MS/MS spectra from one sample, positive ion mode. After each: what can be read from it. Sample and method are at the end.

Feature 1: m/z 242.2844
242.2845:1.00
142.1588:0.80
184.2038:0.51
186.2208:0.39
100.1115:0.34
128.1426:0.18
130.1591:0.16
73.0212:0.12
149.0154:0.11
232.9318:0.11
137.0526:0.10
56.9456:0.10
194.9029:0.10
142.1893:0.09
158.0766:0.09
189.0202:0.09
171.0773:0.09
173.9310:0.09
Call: The ion is C16H36N+. Eluted at 4.8 min.
Assigned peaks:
- m/z 100.1115 C6H14N+
- m/z 128.1426 C8H18N+
- m/z 130.1591 C8H20N+
- m/z 142.1588 C9H20N+
- m/z 184.2038 C12H26N+ loss of C4H10
- m/z 186.2208 C12H28N+ loss of C4H8
- m/z 242.2845 precursor

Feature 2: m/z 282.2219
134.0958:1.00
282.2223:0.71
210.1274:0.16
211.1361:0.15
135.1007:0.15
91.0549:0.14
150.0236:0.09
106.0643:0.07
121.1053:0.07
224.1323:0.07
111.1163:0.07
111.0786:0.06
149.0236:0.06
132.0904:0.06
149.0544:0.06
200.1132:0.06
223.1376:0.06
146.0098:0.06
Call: Ion C20H28N+, likely [M+H]+ of C20H27N; structure open. Eluted at 8.5 min.
Assigned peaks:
- m/z 91.0549 C7H7+
- m/z 106.0643 C7H8N+
- m/z 111.1163 C8H15+
- m/z 134.0958 C9H12N+
- m/z 210.1274 C15H16N+ loss of C5H12
- m/z 282.2223 precursor
Structure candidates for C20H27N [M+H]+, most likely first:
- DBDPA, CC(C)(C)c1ccc(Nc2ccc(C(C)(C)C)cc2)cc1 (0.19)
- none of these (0.81)

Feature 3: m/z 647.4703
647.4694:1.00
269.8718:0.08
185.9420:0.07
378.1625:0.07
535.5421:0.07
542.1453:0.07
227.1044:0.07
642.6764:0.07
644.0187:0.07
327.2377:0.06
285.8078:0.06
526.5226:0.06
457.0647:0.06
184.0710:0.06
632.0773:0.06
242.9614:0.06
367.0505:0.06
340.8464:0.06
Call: No annotation. Eluted at 8.5 min.

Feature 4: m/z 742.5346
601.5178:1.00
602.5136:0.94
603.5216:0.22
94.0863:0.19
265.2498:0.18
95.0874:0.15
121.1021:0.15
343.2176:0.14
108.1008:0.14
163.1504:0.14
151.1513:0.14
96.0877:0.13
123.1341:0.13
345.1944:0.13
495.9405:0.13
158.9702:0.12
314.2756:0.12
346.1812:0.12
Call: [M+H]+ of PE 36:3, C41H76NO8P (rule-based lipid annotation). Eluted at 8.8 min.
Assigned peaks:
- m/z 121.1021 C9H13+
- m/z 158.9702 CH4O7P+
- m/z 265.2498 C18H33O+
- m/z 346.1812 C23H24NO2+
- m/z 601.5178 C39H69O4+
- m/z 602.5136 C38H68NO4+

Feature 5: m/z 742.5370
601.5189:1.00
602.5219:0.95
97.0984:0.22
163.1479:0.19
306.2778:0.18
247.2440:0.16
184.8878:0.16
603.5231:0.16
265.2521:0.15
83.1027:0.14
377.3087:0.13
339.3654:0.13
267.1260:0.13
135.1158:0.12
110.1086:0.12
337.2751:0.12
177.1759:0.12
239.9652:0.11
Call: Lipid: PE 36:3 (C41H76NO8P, [M+H]+). Eluted at 8.8 min.
Assigned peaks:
- m/z 135.1158 C10H15+
- m/z 163.1479 C12H19+
- m/z 247.2440 C18H31+
- m/z 265.2521 C18H33O+
- m/z 306.2778 C20H36NO+
- m/z 337.2751 C21H37O3+
- m/z 601.5189 C39H69O4+
- m/z 602.5219 C35H73NO4P+

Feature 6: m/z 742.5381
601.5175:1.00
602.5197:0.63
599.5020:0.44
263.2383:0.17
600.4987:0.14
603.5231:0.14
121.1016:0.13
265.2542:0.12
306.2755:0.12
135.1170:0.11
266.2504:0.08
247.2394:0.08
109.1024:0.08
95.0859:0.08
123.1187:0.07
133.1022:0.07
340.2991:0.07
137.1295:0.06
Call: phosphatidylethanolamine; PE 36:3; C41H76NO8P; [M+H]+. Eluted at 9.0 min.
Assigned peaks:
- m/z 95.0859 C7H11+
- m/z 109.1024 C8H13+
- m/z 121.1016 C9H13+
- m/z 133.1022 C10H13+
- m/z 135.1170 C10H15+
- m/z 247.2394 C18H31+
- m/z 263.2383 C18H31O+
- m/z 265.2542 C18H33O+
- m/z 340.2991 C24H38N+
- m/z 599.5020 C39H67O4+
- m/z 600.4987 C38H66NO4+
- m/z 601.5175 C39H69O4+

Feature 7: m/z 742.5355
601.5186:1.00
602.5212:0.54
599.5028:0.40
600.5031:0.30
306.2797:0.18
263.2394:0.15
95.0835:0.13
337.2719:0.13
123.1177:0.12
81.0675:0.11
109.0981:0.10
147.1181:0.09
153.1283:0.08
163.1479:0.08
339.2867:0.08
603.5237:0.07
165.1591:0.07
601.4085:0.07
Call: Lipid: PE 36:3 (C41H76NO8P, [M+H]+). Eluted at 9.0 min.
Assigned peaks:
- m/z 123.1177 C9H15+
- m/z 147.1181 C11H15+
- m/z 153.1283 C10H17O+
- m/z 163.1479 C12H19+
- m/z 306.2797 C20H36NO+
- m/z 337.2719 C21H37O3+
- m/z 339.2867 C21H39O3+
- m/z 599.5028 C39H67O4+
- m/z 601.5186 C39H69O4+
- m/z 602.5212 C35H73NO4P+

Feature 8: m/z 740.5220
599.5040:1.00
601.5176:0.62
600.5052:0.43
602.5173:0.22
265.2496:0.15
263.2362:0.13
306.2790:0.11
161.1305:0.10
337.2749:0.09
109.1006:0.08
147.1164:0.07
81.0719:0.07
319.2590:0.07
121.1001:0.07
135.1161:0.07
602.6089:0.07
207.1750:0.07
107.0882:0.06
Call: Lipid: PE 36:4 (C41H74NO8P, [M+H]+). Eluted at 9.2 min.
Assigned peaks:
- m/z 109.1006 C8H13+
- m/z 121.1001 C9H13+
- m/z 135.1161 C10H15+
- m/z 147.1164 C11H15+
- m/z 207.1750 C14H23O+
- m/z 263.2362 C18H31O+
- m/z 265.2496 C18H33O+
- m/z 306.2790 C20H36NO+
- m/z 337.2749 C21H37O3+
- m/z 599.5040 C39H67O4+
- m/z 601.5176 C39H69O4+

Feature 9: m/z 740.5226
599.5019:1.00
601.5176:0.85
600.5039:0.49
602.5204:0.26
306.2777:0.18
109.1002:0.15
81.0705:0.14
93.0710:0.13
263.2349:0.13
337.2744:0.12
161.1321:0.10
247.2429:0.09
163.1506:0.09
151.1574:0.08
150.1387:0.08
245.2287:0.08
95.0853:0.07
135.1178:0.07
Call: Level 3: PE 36:4 | C41H74NO8P | [M+H]+. Eluted at 9.2 min.
Assigned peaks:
- m/z 81.0705 C6H9+
- m/z 93.0710 C7H9+
- m/z 95.0853 C7H11+
- m/z 109.1002 C8H13+
- m/z 135.1178 C10H15+
- m/z 161.1321 C12H17+
- m/z 247.2429 C18H31+
- m/z 263.2349 C18H31O+
- m/z 306.2777 C20H36NO+
- m/z 337.2744 C21H37O3+
- m/z 599.5019 C39H67O4+
- m/z 601.5176 C39H69O4+

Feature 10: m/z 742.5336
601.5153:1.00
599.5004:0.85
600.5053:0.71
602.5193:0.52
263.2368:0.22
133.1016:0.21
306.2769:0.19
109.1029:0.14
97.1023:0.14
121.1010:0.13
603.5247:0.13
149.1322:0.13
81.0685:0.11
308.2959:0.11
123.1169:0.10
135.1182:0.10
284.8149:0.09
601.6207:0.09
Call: phosphatidylethanolamine; PE 36:3; C41H76NO8P; [M+H]+. Eluted at 9.2 min.
Assigned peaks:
- m/z 81.0685 C6H9+
- m/z 97.1023 C7H13+
- m/z 121.1010 C9H13+
- m/z 123.1169 C9H15+
- m/z 133.1016 C10H13+
- m/z 135.1182 C10H15+
- m/z 149.1322 C11H17+
- m/z 263.2368 C18H31O+
- m/z 306.2769 C20H36NO+
- m/z 308.2959 C20H38NO+
- m/z 599.5004 C39H67O4+
- m/z 600.5053 C35H71NO4P+
- m/z 601.5153 C39H69O4+

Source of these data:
Acquired on: maXis
Method: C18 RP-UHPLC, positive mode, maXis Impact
Run type: blank
Project: Breast Milk metabolomics - Solvent Screen
